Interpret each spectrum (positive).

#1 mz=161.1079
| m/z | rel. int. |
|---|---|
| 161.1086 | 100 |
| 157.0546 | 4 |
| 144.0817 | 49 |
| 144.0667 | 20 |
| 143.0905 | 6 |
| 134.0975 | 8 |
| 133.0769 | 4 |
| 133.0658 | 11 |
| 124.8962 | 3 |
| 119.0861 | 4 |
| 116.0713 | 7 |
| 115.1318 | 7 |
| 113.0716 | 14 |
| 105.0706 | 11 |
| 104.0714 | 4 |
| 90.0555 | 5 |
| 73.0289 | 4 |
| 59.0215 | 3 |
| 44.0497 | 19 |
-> Likely formula C10H12N2 ([M+H]+, ion C10H13N2+). Energy setting: 20.
Ranked candidates for C10H12N2 [M+H]+: 38% Tryptamine, NCCc1c[nH]c2ccccc12; 62% something else
Annotated peaks: m/z 161.1086 precursor; m/z 144.0817 C10H10N+ loss of NH3; m/z 134.0975 C9H12N+ loss of HCN; m/z 133.0769 C8H9N2+ loss of C2H4; m/z 119.0861 C9H11+ loss of CH2N2; m/z 105.0706 C8H9+ loss of C2H4N2; m/z 44.0497 C2H6N+ loss of C8H7N

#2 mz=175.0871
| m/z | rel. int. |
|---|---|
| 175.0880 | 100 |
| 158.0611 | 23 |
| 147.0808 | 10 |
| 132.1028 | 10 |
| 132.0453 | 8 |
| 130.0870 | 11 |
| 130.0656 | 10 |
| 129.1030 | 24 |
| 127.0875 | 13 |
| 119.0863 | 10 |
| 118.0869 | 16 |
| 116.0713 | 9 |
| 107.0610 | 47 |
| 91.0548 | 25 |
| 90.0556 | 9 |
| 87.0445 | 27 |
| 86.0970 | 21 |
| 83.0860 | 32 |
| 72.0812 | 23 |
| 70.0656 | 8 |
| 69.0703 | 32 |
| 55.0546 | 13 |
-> Unknown. Energy setting: 30.

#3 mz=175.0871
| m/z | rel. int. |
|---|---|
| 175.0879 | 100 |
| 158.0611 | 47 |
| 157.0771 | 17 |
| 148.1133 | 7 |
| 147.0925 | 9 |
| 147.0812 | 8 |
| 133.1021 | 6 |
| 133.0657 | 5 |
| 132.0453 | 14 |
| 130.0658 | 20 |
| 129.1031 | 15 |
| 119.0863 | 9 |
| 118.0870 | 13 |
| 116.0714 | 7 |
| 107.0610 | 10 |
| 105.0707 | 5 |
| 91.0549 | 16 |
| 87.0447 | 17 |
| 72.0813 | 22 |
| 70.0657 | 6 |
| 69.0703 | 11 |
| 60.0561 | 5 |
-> Likely formula C10H10N2O ([M+H]+, ion C10H11N2O+). Energy setting: 30.
Annotated peaks: m/z 175.0879 precursor; m/z 158.0611 C10H8NO+ loss of NH3; m/z 157.0771 C10H9N2+ loss of H2O; m/z 147.0925 C9H11N2+ loss of CO; m/z 133.0657 C9H9O+ loss of CH2N2; m/z 132.0453 C8H6NO+ loss of C2H5N; m/z 130.0658 C9H8N+ loss of CH3NO; m/z 119.0863 C9H11+ loss of CN2O; m/z 107.0610 C6H7N2+ loss of C4H4O; m/z 105.0707 C8H9+ loss of C2H2N2O; m/z 91.0549 C7H7+ loss of C3H4N2O; m/z 70.0657 C4H8N+ loss of C6H3NO

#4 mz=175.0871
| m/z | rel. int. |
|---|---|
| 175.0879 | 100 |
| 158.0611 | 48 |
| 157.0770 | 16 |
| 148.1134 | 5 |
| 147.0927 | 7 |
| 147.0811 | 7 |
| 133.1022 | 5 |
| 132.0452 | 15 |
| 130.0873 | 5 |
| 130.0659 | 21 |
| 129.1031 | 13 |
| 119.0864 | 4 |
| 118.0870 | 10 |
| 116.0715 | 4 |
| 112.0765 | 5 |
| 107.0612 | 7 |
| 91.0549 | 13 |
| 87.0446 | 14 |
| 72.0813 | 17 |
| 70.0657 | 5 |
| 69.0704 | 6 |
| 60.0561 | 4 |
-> The ion is C10H11N2O+. Energy setting: 30.
Annotated peaks: m/z 175.0879 precursor; m/z 158.0611 C10H8NO+ loss of NH3; m/z 157.0770 C10H9N2+ loss of H2O; m/z 147.0927 C9H11N2+ loss of CO; m/z 132.0452 C8H6NO+ loss of C2H5N; m/z 130.0659 C9H8N+ loss of CH3NO; m/z 119.0864 C9H11+ loss of CN2O; m/z 107.0612 C6H7N2+ loss of C4H4O; m/z 91.0549 C7H7+ loss of C3H4N2O; m/z 70.0657 C4H8N+ loss of C6H3NO

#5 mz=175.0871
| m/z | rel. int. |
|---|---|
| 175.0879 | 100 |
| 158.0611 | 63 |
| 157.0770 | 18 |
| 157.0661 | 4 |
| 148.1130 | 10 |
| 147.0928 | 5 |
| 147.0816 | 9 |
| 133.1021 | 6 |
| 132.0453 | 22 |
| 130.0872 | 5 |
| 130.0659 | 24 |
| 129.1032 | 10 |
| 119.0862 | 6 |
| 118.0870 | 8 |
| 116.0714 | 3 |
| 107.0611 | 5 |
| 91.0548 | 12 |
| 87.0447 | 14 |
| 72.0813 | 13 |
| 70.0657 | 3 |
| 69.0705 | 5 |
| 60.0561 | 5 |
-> The ion is C10H11N2O+. Energy setting: 30.
Annotated peaks: m/z 175.0879 precursor; m/z 158.0611 C10H8NO+ loss of NH3; m/z 157.0770 C10H9N2+ loss of H2O; m/z 147.0928 C9H11N2+ loss of CO; m/z 132.0453 C8H6NO+ loss of C2H5N; m/z 130.0659 C9H8N+ loss of CH3NO; m/z 119.0862 C9H11+ loss of CN2O; m/z 107.0611 C6H7N2+ loss of C4H4O; m/z 91.0548 C7H7+ loss of C3H4N2O; m/z 70.0657 C4H8N+ loss of C6H3NO

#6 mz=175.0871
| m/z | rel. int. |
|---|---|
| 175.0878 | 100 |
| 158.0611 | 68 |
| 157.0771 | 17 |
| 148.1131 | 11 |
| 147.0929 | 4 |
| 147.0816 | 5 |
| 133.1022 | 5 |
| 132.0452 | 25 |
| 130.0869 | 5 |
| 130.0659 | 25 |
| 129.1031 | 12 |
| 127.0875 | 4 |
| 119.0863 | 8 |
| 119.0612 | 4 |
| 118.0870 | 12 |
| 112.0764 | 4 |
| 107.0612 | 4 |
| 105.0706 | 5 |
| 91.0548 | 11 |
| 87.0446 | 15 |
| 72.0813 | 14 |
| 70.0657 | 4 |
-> The ion is C10H11N2O+. Energy setting: 30.
Annotated peaks: m/z 175.0878 precursor; m/z 158.0611 C10H8NO+ loss of NH3; m/z 157.0771 C10H9N2+ loss of H2O; m/z 147.0929 C9H11N2+ loss of CO; m/z 132.0452 C8H6NO+ loss of C2H5N; m/z 130.0659 C9H8N+ loss of CH3NO; m/z 119.0863 C9H11+ loss of CN2O; m/z 119.0612 C7H7N2+ loss of C3H4O; m/z 107.0612 C6H7N2+ loss of C4H4O; m/z 105.0706 C8H9+ loss of C2H2N2O; m/z 91.0548 C7H7+ loss of C3H4N2O; m/z 70.0657 C4H8N+ loss of C6H3NO

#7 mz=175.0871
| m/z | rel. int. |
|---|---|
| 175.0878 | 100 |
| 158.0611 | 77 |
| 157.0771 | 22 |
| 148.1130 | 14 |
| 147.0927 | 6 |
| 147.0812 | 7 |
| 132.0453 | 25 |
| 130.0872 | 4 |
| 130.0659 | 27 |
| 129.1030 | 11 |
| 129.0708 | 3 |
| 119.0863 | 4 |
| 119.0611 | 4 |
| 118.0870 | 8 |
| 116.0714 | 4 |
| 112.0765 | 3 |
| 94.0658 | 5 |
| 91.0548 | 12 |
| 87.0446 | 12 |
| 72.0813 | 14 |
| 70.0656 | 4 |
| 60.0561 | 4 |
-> The ion is C10H11N2O+. Energy setting: 30.
Annotated peaks: m/z 175.0878 precursor; m/z 158.0611 C10H8NO+ loss of NH3; m/z 157.0771 C10H9N2+ loss of H2O; m/z 147.0927 C9H11N2+ loss of CO; m/z 132.0453 C8H6NO+ loss of C2H5N; m/z 130.0659 C9H8N+ loss of CH3NO; m/z 119.0863 C9H11+ loss of CN2O; m/z 119.0611 C7H7N2+ loss of C3H4O; m/z 94.0658 C6H8N+ loss of C4H3NO; m/z 91.0548 C7H7+ loss of C3H4N2O; m/z 70.0656 C4H8N+ loss of C6H3NO

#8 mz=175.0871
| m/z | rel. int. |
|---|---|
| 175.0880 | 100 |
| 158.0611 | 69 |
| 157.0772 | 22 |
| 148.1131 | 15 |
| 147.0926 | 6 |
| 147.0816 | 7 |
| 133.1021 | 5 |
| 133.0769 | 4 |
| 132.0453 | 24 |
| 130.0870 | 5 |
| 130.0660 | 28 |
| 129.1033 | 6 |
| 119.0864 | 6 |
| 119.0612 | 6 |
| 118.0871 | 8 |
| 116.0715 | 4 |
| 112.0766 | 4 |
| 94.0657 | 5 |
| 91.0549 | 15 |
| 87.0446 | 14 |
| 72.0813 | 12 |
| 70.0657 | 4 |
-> The ion is C10H11N2O+. Energy setting: 30.
Annotated peaks: m/z 175.0880 precursor; m/z 158.0611 C10H8NO+ loss of NH3; m/z 157.0772 C10H9N2+ loss of H2O; m/z 147.0926 C9H11N2+ loss of CO; m/z 133.0769 C8H9N2+ loss of C2H2O; m/z 132.0453 C8H6NO+ loss of C2H5N; m/z 130.0660 C9H8N+ loss of CH3NO; m/z 119.0864 C9H11+ loss of CN2O; m/z 119.0612 C7H7N2+ loss of C3H4O; m/z 94.0657 C6H8N+ loss of C4H3NO; m/z 91.0549 C7H7+ loss of C3H4N2O; m/z 70.0657 C4H8N+ loss of C6H3NO

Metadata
Acquired on: Thermo Orbitrap Exploris 480
Study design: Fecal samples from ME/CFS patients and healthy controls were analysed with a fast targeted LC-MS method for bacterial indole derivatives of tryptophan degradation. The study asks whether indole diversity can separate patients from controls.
Sample: material: feces; extract: 50% methanol, C18 solid phase extraction; clinical group: healthy control; sample source: Fecal sample; condition: Control
Study: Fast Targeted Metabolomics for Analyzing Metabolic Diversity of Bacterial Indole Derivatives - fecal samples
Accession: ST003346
